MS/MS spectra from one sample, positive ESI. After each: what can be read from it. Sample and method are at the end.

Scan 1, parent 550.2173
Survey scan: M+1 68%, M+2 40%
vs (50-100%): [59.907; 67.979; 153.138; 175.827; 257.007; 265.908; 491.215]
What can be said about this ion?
Unassigned. tR 24.5 min. CE 23.

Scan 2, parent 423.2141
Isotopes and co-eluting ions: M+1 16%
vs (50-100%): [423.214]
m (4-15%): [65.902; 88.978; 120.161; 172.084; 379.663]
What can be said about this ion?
No confident match or formula. tR 24.9 min. CE 23.

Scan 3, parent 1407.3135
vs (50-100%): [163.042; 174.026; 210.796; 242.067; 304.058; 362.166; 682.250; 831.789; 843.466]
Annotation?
No confident match or formula. tR 24.0 min. CE 23.

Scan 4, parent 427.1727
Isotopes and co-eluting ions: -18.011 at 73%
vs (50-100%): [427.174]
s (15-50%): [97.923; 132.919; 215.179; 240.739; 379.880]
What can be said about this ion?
No annotation. tR 24.8 min. CE 23.

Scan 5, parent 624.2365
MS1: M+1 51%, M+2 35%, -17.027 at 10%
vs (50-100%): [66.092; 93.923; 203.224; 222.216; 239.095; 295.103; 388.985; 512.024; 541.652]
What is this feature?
Unknown. tR 24.1 min. CE 23.

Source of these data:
Organism or sample type: Homo sapiens
MS platform: Thermo Orbitrap Exploris 240
Time: 72 hours post infection
Strain: HFF-hTERT fibroblasts
Treatment: mock infection
Material: cultured fibroblast cells
Sample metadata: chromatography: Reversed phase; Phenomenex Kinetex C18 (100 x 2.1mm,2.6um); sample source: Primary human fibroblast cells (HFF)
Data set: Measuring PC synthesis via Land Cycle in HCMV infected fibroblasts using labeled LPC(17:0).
